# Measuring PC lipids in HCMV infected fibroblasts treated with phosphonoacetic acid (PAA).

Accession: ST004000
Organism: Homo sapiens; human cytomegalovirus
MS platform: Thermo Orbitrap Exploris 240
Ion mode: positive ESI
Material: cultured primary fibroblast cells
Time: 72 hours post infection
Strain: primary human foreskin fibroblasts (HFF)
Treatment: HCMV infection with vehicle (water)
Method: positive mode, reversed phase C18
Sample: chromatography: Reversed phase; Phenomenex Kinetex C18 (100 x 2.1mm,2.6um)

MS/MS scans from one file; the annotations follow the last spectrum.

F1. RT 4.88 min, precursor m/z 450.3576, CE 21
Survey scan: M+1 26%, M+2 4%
strong (>30%): 60.0808 [C3H10N+]
medium (5-30%): 450.3585 [C27H48NO4+ precursor] 391.2840 [C24H39O4+ (C3H9N lost)] 149.0235 [C8H5O3+]
F2. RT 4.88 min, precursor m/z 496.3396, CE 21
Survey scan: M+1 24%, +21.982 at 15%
strong (>30%): 496.3395 [C24H51NO7P+ precursor] 184.0733 [C5H15NO4P+] 104.1070 [C5H14NO+]
medium (5-30%): 478.3293 [C24H49NO6P+ (H2O lost)]
weak (<5%): 283.1755
F3. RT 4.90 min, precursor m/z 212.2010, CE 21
strong (>30%): 212.2008 [C13H26NO+ precursor]
medium (5-30%): 154.1590 [C10H20N+ (C3H6O lost)] 140.1432 [C9H18N+ (C4H8O lost)]
weak (<5%): 205.0905 170.1536 [C10H20NO+ (C3H6 lost)] 155.1627 152.1430 [C10H18N+ (C3H8O lost)] 112.1121 [C7H14N+] 86.0965 [C5H12N+] 83.0853 [C6H11+] 72.0808 [C4H10N+]
F4. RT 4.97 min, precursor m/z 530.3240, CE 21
strong (>30%): 530.3223 [C27H49NO7P+ precursor] 389.3048 [C25H41O3+]
medium (5-30%): 466.0475 396.2046 375.0593 369.3007 [C22H41O4+] 337.9108 278.8195 166.0484 67.9690 64.9104
F5. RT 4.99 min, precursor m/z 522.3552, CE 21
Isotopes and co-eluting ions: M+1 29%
strong (>30%): 522.3554 [C26H53NO7P+ precursor] 184.0733 [C5H15NO4P+]
medium (5-30%): 504.3439 [C26H51NO6P+ (H2O lost)] 203.0852 [C16H11+] 104.1069 [C5H14NO+]
F6. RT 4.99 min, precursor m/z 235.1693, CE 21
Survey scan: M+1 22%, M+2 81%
strong (>30%): 235.1692 [C15H23O2+ precursor]
weak (<5%): 179.1064 [C11H15O2+ (C4H8 lost)] 133.0587 57.0697 [C4H9+]
F7. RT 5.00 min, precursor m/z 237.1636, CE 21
strong (>30%): 237.1636 [C18H21+ precursor] 131.0855 [C10H11+]
weak (<5%): 223.0633 222.1403 [C17H18+•] 219.2107 107.0857 [C8H11+]
F8. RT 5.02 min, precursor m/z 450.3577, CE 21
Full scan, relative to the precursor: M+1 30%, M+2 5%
strong (>30%): 60.0808 [C3H10N+]
medium (5-30%): 450.3569 [C27H48NO4+ precursor] 391.2825
weak (<5%): 149.0234 [C8H5O3+]
F9. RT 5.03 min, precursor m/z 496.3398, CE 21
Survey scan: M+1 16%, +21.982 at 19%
strong (>30%): 496.3393 [C24H51NO7P+ precursor] 184.0734 [C5H15NO4P+]
medium (5-30%): 478.3306 283.1748 203.0850 133.0859 104.1070 [C5H14NO+] 89.0596
weak (<5%): 464.7541 304.1274 190.9962 177.1129 75.0552 72.9130 58.9119
F10. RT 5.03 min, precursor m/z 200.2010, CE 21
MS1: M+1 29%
strong (>30%): 200.2009 [C12H26NO+ precursor] 140.1433 [C9H18N+ (C3H8O lost)]
F11. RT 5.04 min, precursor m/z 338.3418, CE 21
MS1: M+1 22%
strong (>30%): 338.3416 [C22H44NO+ precursor]
medium (5-30%): 321.3149 [C22H41O+ (NH3 lost)]
weak (<5%): 303.3045 [C22H39+ (H2O + NH3 lost)] 256.2636 [C16H34NO+ (C6H10 lost)] 226.2168 [C14H28NO+] 163.1478 [C12H19+] 149.1328 [C11H17+] 135.1169 [C10H15+] 128.1071 [C7H14NO+] 125.0963 [C8H13O+] 123.1166 [C9H15+] 121.1011 [C9H13+] 114.0915 [C6H12NO+] 111.1169 [C8H15+] 111.0805 [C7H11O+] 109.1012 [C8H13+] 97.1012 [C7H13+] 95.0855 [C7H11+] 83.0856 [C6H11+] 81.0699 [C6H9+] 71.0854 [C5H11+] 57.0699 [C4H9+]
F12. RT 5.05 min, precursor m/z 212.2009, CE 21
strong (>30%): 212.2009 [C13H26NO+ precursor]
medium (5-30%): 140.1433 [C9H18N+ (C4H8O lost)]
weak (<5%): 192.9122 191.0727 154.1591 [C10H20N+ (C3H6O lost)] 152.1434 [C10H18N+ (C3H8O lost)] 149.1658 126.1276 [C8H16N+ (C5H10O lost)] 112.1121 [C7H14N+] 97.1012 [C7H13+] 86.0965 [C5H12N+] 72.0808 [C4H10N+]
F13. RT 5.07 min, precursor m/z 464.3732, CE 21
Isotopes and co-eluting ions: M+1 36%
strong (>30%): 74.0964 [C4H12N+]
medium (5-30%): 464.3743 [C28H50NO4+ precursor] 203.0855
F14. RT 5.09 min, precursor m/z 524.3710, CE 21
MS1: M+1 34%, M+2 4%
strong (>30%): 524.3707 [C26H55NO7P+ precursor] 184.0733 [C5H15NO4P+] 104.1069 [C5H14NO+]
medium (5-30%): 506.3603 [C26H53NO6P+ (H2O lost)]
F15. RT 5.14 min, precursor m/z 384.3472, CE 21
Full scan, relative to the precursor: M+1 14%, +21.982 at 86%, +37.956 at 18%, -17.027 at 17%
strong (>30%): 338.3416 [C22H44NO+ (CH2O2 lost)]
medium (5-30%): 234.2087 197.0028 93.8572
F16. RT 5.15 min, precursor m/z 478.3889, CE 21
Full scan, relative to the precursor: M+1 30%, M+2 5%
strong (>30%): 88.1121 [C5H14N+]
medium (5-30%): 478.3881 [C29H52NO4+ precursor] 203.0850
weak (<5%): 71.0856 [C5H11+]
F17. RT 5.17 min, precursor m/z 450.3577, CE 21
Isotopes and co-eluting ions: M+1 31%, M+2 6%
strong (>30%): 60.0808 [C3H10N+]
medium (5-30%): 450.3575 [C27H48NO4+ precursor] 391.2845 [C24H39O4+ (C3H9N lost)]
F18. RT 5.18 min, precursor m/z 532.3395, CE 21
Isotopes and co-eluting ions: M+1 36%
strong (>30%): 532.3354 [C27H51NO7P+ precursor] 391.3202 [C25H43O3+]
medium (5-30%): 385.9973 188.8373 142.1230 [C8H16NO+] 114.8746 106.9321
F19. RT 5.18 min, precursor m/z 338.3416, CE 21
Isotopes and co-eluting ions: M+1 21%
strong (>30%): 338.3418 [C22H44NO+ precursor]
medium (5-30%): 321.3151 [C22H41O+ (NH3 lost)]
weak (<5%): 303.3047 [C22H39+ (H2O + NH3 lost)] 256.2639 [C16H34NO+ (C6H10 lost)] 177.1637 [C13H21+] 163.1482 [C12H19+] 149.1325 [C11H17+] 135.1170 [C10H15+] 128.1069 [C7H14NO+] 125.1328 [C9H17+] 123.1166 [C9H15+] 121.1013 [C9H13+] 111.1167 [C8H15+] 109.1012 [C8H13+] 97.1012 [C7H13+] 95.0856 [C7H11+] 85.1012 [C6H13+] 83.0856 [C6H11+] 81.0699 [C6H9+] 71.0856 [C5H11+] 69.0699 [C5H9+] 57.0699 [C4H9+]
F20. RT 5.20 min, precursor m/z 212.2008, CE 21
strong (>30%): 212.2008 [C13H26NO+ precursor]
medium (5-30%): 140.1433 [C9H18N+ (C4H8O lost)] 72.0808 [C4H10N+]
weak (<5%): 170.1537 [C10H20NO+ (C3H6 lost)] 157.8088 154.1588 [C10H20N+ (C3H6O lost)] 152.1432 [C10H18N+ (C3H8O lost)] 140.0638 126.1277 [C8H16N+ (C5H10O lost)] 112.1120 [C7H14N+] 97.1009 [C7H13+] 86.0965 [C5H12N+] 70.0651 [C4H8N+]
F21. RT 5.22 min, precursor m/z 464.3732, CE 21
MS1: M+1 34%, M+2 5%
strong (>30%): 74.0964 [C4H12N+]
medium (5-30%): 464.3735 [C28H50NO4+ precursor]
weak (<5%): 57.0700 [C4H9+]
F22. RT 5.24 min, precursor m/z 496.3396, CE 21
strong (>30%): 496.3395 [C24H51NO7P+ precursor] 283.1754 184.0728 [C5H15NO4P+] 104.1068 [C5H14NO+]
medium (5-30%): 479.3945 478.3274 419.7850 352.1695 218.8534 205.0698 177.1125 133.0858 89.0597 56.9529
F23. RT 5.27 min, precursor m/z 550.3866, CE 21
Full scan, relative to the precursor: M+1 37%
strong (>30%): 203.0855 [C16H11+] 184.0733 [C5H15NO4P+] 104.1070 [C5H14NO+]
medium (5-30%): 533.3793 420.1341 318.9418 196.0250 185.0779 144.9149 105.1105 71.9391
F24. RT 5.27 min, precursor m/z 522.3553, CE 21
strong (>30%): 522.3533 [C26H53NO7P+ precursor] 203.0854 [C16H11+] 184.0732 [C5H15NO4P+]
medium (5-30%): 308.3022 104.1069 [C5H14NO+] 103.9915 88.1123 [C5H14N+] 82.0877 75.9763
F25. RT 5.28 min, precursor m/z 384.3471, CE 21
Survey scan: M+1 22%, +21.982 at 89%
strong (>30%): 338.3417 [C22H44NO+ (CH2O2 lost)]
medium (5-30%): 321.3171 261.9037 250.2842 245.0335 241.2781 234.0249 127.8768 124.0919 111.1163 [C8H15+] 66.9890 66.8956 52.0539

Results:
F1 (450.3576): The ion is C27H48NO4+.
F2 (496.3396): LPC 16:0, C24H50NO7P, [M+H]+; lysophosphatidylcholine by its class-specific fragments.
F3 (212.2010): The ion is C13H26NO+.
F4 (530.3240): Level 3: LPE 22:4 | C27H48NO7P | [M+H]+.
F5 (522.3552): Level 3: LPC 18:1 | C26H52NO7P | [M+H]+.
F6 (235.1693): The ion is C15H23O2+.
Ranked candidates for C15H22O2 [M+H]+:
- 3,5-Di-tert-butylsalicylaldehyde, CC(C)(C)c1cc(C=O)c(O)c(C(C)(C)C)c1 0.28
- 3,5-Ditert-butyl-4-hydroxybenzaldehyde, CC(C)(C)c1cc(C=O)cc(C(C)(C)C)c1O 0.15
- 6-tert-butyl-2,2,4-trimethyl-3H-1-benzofuran-5-ol, Cc1c(O)c(C(C)(C)C)cc2c1CC(C)(C)O2 0.03
- something else 0.54
F7 (237.1636): The ion is C18H21+.
Ranked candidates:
- 1,1-bis(3,5-dimethylphenyl)ethanol, Cc1cc(C)cc(C(C)(O)c2cc(C)cc(C)c2)c1 as [M+H-H2O]+ 0.08
- 4-[1-(3,4-dimethylphenyl)ethenyl]-1,2-dimethylbenzene, C=C(c1ccc(C)c(C)c1)c1ccc(C)c(C)c1 as [M+H]+ 0.05
- 1-[1-(3,5-dimethylphenyl)ethenyl]-3,5-dimethylbenzene, C=C(c1cc(C)cc(C)c1)c1cc(C)cc(C)c1 as [M+H]+ 0.04
- 1,1-bis(2,5-dimethylphenyl)ethanol, Cc1ccc(C)c(C(C)(O)c2cc(C)ccc2C)c1 as [M+H-H2O]+ 0.03
- something else 0.80
F8 (450.3577): The ion is C27H48NO4+.
F9 (496.3398): [M+H]+ of LPC 16:0, C24H50NO7P (rule-based lipid annotation).
F10 (200.2010): The ion is C12H26NO+.
F11 (338.3418): The ion is C22H44NO+. Class: Fatty Acyls.
F12 (212.2009): The ion is C13H26NO+.
F13 (464.3732): Tentative composition C28H50NO4+.
F14 (524.3710): Fragments are those of a lysophosphatidylcholine. Mass fits LPC 18:0, C26H54NO7P, as [M+H]+.
F15 (384.3472): The ion is C23H46NO3+.
F16 (478.3889): Tentative composition C29H52NO4+.
F17 (450.3577): The ion is C27H48NO4+.
F18 (532.3395): Fragments are those of a lysophosphatidylethanolamine. Mass fits LPE 22:3, C27H50NO7P, as [M+H]+.
F19 (338.3416): The ion is C22H44NO+.
F20 (212.2008): The ion is C13H26NO+.
F21 (464.3732): Tentative composition C28H50NO4+.
F22 (496.3396): lysophosphatidylcholine; LPC 16:0; C24H50NO7P; [M+H]+.
F23 (550.3866): LPC 20:1, C28H56NO7P, [M+H]+; lysophosphatidylcholine by its class-specific fragments.
F24 (522.3553): Level 3: LPC 18:1 | C26H52NO7P | [M+H]+.
F25 (384.3471): The ion is C23H46NO3+.
